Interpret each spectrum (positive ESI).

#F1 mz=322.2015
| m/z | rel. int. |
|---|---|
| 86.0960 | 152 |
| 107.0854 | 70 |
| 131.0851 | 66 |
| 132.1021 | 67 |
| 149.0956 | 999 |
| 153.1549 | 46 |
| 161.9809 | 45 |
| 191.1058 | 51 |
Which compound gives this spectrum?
Composition C18H28NO4+; not identified further. (p = 1.00). Retention 11.5 min.
Annotated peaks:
  86.0960 C5H12N+
  107.0854 C8H11+
  131.0851 C10H11+
  132.1021 C6H14NO2+
  149.0956 C10H13O+
  191.1058 C12H15O2+

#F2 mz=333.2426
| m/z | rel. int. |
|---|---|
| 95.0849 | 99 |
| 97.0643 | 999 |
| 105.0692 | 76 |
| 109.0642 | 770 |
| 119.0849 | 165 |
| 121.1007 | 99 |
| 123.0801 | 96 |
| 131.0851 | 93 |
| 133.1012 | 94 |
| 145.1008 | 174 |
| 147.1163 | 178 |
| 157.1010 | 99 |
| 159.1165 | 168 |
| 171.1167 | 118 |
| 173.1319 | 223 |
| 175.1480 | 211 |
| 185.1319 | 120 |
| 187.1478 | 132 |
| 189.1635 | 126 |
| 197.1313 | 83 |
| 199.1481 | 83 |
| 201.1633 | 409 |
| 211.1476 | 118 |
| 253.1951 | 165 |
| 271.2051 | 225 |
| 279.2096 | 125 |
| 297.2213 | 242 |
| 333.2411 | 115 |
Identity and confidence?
Composition C21H33O3+; not identified further. (p = 1.00). Retention 11.6 min.
Annotated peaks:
  95.0849 C7H11+
  97.0643 C6H9O+
  105.0692 C8H9+
  109.0642 C7H9O+
  119.0849 C9H11+
  121.1007 C9H13+
  123.0801 C8H11O+
  131.0851 C10H11+
  133.1012 C10H13+
  145.1008 C11H13+
  147.1163 C11H15+
  157.1010 C12H13+
  159.1165 C12H15+
  171.1167 C13H15+
  173.1319 C13H17+
  175.1480 C13H19+
  185.1319 C14H17+
  187.1478 C14H19+
  189.1635 C14H21+
  199.1481 C15H19+
  201.1633 C15H21+
  253.1951 C19H25+ loss of C2H8O3
  271.2051 C19H27O+ loss of C2H6O2
  279.2096 C21H27+ loss of 3 H2O
  333.2411 C21H33O3+ precursor

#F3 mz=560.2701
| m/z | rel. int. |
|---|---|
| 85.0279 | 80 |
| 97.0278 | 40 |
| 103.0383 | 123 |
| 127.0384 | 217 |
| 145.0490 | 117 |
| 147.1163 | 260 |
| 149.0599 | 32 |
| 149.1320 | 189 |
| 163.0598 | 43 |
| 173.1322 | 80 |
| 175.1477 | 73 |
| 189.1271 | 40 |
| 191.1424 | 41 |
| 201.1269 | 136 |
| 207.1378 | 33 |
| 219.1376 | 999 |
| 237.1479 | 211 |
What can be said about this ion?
C26H42NO12+; most likely C26H38O12 as [M+NH4]+. No structure assigned. (p = 0.87). Retention 11.6 min.
Annotated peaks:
  85.0279 C4H5O2+
  97.0278 C5H5O2+
  103.0383 C4H7O3+
  127.0384 C6H7O3+
  145.0490 C6H9O4+
  147.1163 C11H15+
  149.1320 C11H17+
  163.0598 C6H11O5+
  173.1322 C13H17+
  175.1477 C13H19+
  189.1271 C13H17O+
  191.1424 C13H19O+
  201.1269 C14H17O+
  219.1376 C14H19O2+
  237.1479 C14H21O3+

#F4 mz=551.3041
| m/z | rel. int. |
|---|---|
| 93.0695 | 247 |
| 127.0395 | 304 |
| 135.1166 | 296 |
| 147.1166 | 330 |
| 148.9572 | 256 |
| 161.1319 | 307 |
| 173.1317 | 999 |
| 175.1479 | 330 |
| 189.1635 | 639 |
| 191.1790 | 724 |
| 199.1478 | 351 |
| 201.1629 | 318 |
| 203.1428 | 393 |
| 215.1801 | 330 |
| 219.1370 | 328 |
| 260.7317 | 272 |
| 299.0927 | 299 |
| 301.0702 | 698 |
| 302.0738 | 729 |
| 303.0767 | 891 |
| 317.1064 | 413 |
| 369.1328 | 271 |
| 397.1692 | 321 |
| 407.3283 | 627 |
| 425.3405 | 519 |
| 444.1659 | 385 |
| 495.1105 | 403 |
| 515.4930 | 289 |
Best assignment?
Composition C30H47O7S+; not identified further. Another ion of the same compound would help confirm this. (p = 0.91). Retention 11.6 min.
Annotated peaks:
  93.0695 C7H9+
  135.1166 C10H15+
  147.1166 C11H15+
  161.1319 C12H17+
  173.1317 C13H17+
  175.1479 C13H19+
  189.1635 C14H21+
  191.1790 C14H23+
  199.1478 C15H19+
  201.1629 C15H21+
  203.1428 C14H19O+
  219.1370 C14H19O2+
  299.0927 C14H19O5S+
  301.0702 C16H13O6+
  407.3283 C29H43O+
  425.3405 C29H45O2+

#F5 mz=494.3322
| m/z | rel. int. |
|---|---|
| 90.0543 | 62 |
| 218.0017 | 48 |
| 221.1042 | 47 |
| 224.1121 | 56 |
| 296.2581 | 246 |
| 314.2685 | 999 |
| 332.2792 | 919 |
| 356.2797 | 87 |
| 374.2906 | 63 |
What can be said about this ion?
C24H48NO9+; most likely C24H47NO9 as [M+H]+. No structure assigned. (p = 0.97). Retention 11.7 min.
Annotated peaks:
  90.0543 C3H8NO2+
  224.1121 C8H18NO6+
  296.2581 C18H34NO2+
  314.2685 C18H36NO3+
  332.2792 C18H38NO4+

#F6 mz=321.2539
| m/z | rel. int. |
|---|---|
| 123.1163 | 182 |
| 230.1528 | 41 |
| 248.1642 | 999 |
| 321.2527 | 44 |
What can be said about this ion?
C19H33N2O2+; most likely C19H32N2O2 as [M+H]+. No structure assigned. (p = 0.82). Retention 11.7 min.
Annotated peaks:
  123.1163 C9H15+
  248.1642 C15H22NO2+ loss of C4H11N
  321.2527 C19H33N2O2+ precursor

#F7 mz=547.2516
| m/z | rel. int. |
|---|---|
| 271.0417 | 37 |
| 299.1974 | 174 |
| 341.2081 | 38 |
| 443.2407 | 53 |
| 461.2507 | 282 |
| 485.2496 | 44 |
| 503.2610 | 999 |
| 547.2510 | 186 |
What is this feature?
C27H40NaO10+; most likely C27H40O10 as [M+Na]+. No structure assigned. (p = 0.98). Retention 12.0 min.
Annotated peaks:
  299.1974 C18H28NaO2+
  443.2407 C26H35O6+
  461.2507 C26H37O7+ loss of CH3NaO3
  485.2496 C26H38NaO7+ loss of CH2O3
  503.2610 C26H40NaO8+ loss of CO2
  547.2510 C27H40NaO10+ precursor

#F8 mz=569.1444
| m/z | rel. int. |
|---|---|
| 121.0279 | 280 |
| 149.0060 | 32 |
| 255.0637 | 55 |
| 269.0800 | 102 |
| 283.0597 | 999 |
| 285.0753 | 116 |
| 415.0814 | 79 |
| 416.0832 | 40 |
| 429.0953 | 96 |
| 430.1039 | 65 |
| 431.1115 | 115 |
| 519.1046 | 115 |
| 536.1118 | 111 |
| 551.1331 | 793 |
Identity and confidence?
C32H25O10+; most likely C32H24O10 as [M+H]+. No structure assigned. (p = 0.79). Retention 12.2 min.
Annotated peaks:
  121.0279 C7H5O2+
  255.0637 C15H11O4+
  269.0800 C16H13O4+
  283.0597 C16H11O5+
  285.0753 C16H13O5+
  429.0953 C25H17O7+
  431.1115 C25H19O7+
  519.1046 C31H19O8+ loss of CH6O2
  551.1331 C32H23O9+ loss of H2O

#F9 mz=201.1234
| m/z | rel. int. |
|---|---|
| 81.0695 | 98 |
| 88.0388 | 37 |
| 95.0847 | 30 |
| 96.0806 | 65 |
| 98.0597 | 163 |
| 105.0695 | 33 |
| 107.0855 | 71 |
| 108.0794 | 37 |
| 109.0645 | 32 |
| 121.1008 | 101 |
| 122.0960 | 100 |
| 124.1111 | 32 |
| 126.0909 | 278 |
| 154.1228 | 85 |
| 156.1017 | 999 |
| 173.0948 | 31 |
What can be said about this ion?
Composition C9H17N2O3+; not identified further. (p = 0.99). Retention 12.3 min.
Annotated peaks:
  81.0695 C6H9+
  96.0806 C6H10N+
  98.0597 C5H8NO+
  107.0855 C8H11+ loss of CH6N2O3
  122.0960 C8H12N+ loss of CH5NO3
  126.0909 C7H12NO+ loss of C2H5NO2
  156.1017 C8H14NO2+ loss of CH3NO

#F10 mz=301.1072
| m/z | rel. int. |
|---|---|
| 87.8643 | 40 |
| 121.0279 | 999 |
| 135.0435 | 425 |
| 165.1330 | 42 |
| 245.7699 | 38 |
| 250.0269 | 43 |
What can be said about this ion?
Composition C17H17O5+; not identified further. (p = 0.93). Retention 12.3 min.
Annotated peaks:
  121.0279 C7H5O2+
  135.0435 C8H7O2+

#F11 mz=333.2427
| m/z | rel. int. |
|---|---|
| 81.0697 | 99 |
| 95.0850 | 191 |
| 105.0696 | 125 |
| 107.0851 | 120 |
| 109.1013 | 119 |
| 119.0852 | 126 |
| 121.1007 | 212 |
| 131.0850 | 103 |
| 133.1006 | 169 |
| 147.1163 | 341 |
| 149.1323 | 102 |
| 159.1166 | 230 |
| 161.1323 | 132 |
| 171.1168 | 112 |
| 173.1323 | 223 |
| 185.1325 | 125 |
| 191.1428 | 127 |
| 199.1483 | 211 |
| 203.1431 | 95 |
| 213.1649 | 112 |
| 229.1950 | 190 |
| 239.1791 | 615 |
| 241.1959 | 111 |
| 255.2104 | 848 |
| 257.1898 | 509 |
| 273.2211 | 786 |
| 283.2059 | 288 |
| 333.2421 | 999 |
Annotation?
Composition C21H33O3+; not identified further. (p = 1.00). Retention 12.5 min.
Annotated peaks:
  81.0697 C6H9+
  95.0850 C7H11+
  105.0696 C8H9+
  107.0851 C8H11+
  109.1013 C8H13+
  119.0852 C9H11+
  121.1007 C9H13+
  131.0850 C10H11+
  133.1006 C10H13+
  147.1163 C11H15+
  149.1323 C11H17+
  159.1166 C12H15+
  161.1323 C12H17+
  171.1168 C13H15+
  173.1323 C13H17+
  185.1325 C14H17+
  191.1428 C13H19O+
  199.1483 C15H19+
  203.1431 C14H19O+
  229.1950 C17H25+
  239.1791 C18H23+ loss of C3H10O3
  255.2104 C19H27+ loss of C2H6O3
  257.1898 C18H25O+ loss of C3H8O2
  273.2211 C19H29O+ loss of C2H4O2
  333.2421 C21H33O3+ precursor

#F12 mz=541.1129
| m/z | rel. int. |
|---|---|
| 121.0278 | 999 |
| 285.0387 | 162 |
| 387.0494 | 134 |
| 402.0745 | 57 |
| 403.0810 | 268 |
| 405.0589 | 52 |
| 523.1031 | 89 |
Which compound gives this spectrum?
Composition C30H21O10+; not identified further. (p = 0.92). Retention 12.7 min.
Annotated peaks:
  121.0278 C7H5O2+
  285.0387 C15H9O6+
  405.0589 C22H13O8+

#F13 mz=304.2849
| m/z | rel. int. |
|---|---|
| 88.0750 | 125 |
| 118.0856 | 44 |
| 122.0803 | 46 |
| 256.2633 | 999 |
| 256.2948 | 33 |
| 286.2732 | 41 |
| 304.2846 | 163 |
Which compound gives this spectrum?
Composition C17H38NO3+; not identified further. (p = 1.00). Retention 12.9 min.
Annotated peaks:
  88.0750 C4H10NO+
  118.0856 C5H12NO2+
  122.0803 C4H12NO3+
  256.2633 C16H34NO+ loss of CH4O2
  286.2732 C17H36NO2+ loss of H2O
  304.2846 C17H38NO3+ precursor

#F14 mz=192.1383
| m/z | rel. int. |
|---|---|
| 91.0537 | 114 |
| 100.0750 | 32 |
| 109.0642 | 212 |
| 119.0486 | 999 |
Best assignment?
Composition C12H18NO+; not identified further. (p = 1.00). Retention 13.1 min.
Annotated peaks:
  91.0537 C7H7+
  109.0642 C7H9O+ loss of C5H9N
  119.0486 C8H7O+ loss of C4H11N

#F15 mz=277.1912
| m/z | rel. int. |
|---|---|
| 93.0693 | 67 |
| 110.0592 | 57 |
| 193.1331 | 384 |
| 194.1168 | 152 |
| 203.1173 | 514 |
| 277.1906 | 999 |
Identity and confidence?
C16H25N2O2+; most likely C16H24N2O2 as [M+H]+. No structure assigned. (p = 0.98). Retention 13.5 min.
Annotated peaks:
  93.0693 C7H9+
  110.0592 C6H8NO+
  193.1331 C11H17N2O+ loss of C5H8O
  194.1168 C11H16NO2+ loss of C5H9N
  203.1173 C12H15N2O+ loss of C4H10O
  277.1906 C16H25N2O2+ precursor
Possible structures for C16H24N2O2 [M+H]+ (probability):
  0.21 CC(C)(C)C(=O)Nc1cccc(NC(=O)C(C)(C)C)c1
  0.09 CC(C)(C)C(=O)Nc1ccc(NC(=O)C(C)(C)C)cc1
  0.70 none of these

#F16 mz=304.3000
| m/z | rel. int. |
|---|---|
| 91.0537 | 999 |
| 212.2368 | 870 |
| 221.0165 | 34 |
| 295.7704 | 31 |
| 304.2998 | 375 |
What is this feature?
Composition C21H38N+; not identified further. (p = 1.00). Retention 14.0 min.
Annotated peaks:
  91.0537 C7H7+
  212.2368 C14H30N+ loss of C7H8
  304.2998 C21H38N+ precursor

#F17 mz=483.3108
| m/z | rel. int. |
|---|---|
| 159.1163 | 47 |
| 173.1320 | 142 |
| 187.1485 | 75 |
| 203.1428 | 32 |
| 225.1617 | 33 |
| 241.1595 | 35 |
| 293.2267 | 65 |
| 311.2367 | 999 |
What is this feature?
Composition C30H43O5+; not identified further. (p = 0.99). Retention 14.1 min.
Annotated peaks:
  159.1163 C12H15+
  173.1320 C13H17+
  311.2367 C22H31O+

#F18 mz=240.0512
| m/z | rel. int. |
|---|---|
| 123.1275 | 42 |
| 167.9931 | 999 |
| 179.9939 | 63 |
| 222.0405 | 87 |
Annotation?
C11H14NOS2+; most likely C11H13NOS2 as [M+H]+. No structure assigned. (p = 0.93). Retention 14.1 min.
Annotated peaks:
  167.9931 C7H6NS2+ loss of C4H8O
  179.9939 C8H6NS2+ loss of C3H8O
  222.0405 C11H12NS2+ loss of H2O

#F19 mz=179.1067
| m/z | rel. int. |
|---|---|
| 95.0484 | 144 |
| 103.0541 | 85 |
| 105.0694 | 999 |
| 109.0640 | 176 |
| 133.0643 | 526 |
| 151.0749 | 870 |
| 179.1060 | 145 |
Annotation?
Composition C11H15O2+; not identified further. (p = 1.00). Retention 14.3 min.
Annotated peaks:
  95.0484 C6H7O+ loss of C5H8O
  103.0541 C8H7+ loss of C3H8O2
  105.0694 C8H9+ loss of C3H6O2
  109.0640 C7H9O+ loss of C4H6O
  133.0643 C9H9O+ loss of C2H6O
  151.0749 C9H11O2+ loss of C2H4
  179.1060 C11H15O2+ precursor

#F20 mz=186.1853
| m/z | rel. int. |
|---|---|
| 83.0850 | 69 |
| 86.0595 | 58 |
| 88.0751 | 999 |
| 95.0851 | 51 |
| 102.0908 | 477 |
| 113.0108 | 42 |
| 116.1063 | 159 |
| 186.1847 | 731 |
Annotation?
C11H24NO+; most likely C11H23NO as [M+H]+. No structure assigned. (p = 0.99). Retention 14.7 min.
Annotated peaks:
  83.0850 C6H11+
  86.0595 C4H8NO+
  88.0751 C4H10NO+ loss of C7H14
  95.0851 C7H11+ loss of C4H13NO
  102.0908 C5H12NO+ loss of C6H12
  116.1063 C6H14NO+ loss of C5H10
  186.1847 C11H24NO+ precursor
Possible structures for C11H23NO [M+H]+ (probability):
  0.49 undecanamide, CCCCCCCCCCC(N)=O
  0.51 none of these

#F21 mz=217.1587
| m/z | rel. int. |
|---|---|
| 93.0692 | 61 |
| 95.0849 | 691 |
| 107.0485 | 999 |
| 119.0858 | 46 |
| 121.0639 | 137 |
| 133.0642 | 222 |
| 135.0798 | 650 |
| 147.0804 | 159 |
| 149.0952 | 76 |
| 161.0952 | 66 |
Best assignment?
Composition C15H21O+; not identified further. (p = 1.00). Retention 15.4 min.
Annotated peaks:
  93.0692 C7H9+
  95.0849 C7H11+
  107.0485 C7H7O+
  119.0858 C9H11+ loss of C6H10O
  121.0639 C8H9O+ loss of C7H12
  133.0642 C9H9O+ loss of C6H12
  135.0798 C9H11O+ loss of C6H10
  147.0804 C10H11O+ loss of C5H10
  149.0952 C10H13O+ loss of C5H8
  161.0952 C11H13O+ loss of C4H8

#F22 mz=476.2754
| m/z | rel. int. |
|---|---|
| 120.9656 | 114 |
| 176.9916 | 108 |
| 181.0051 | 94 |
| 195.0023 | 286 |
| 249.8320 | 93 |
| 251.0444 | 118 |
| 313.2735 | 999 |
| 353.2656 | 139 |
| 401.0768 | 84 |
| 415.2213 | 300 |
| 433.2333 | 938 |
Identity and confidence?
C21H44NO7P, seen as [M+Na]+: LPE 16:0. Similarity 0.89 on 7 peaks. Retention 15.6 min.
Annotated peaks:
  176.9916 C3H7NaO5P+
  195.0023 C3H9NaO6P+
  313.2735 C19H37O3+
  353.2656 C19H38NaO4+
  415.2213 C19H37NaO6P+ loss of C2H7NO

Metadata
MS platform: Orbitrap Fusion
This injection: run type: pooled QC; method: HSS T3 reversed-phase LC, positive ESI, Orbitrap Fusion
Title: Sorghum Root Metabolomics
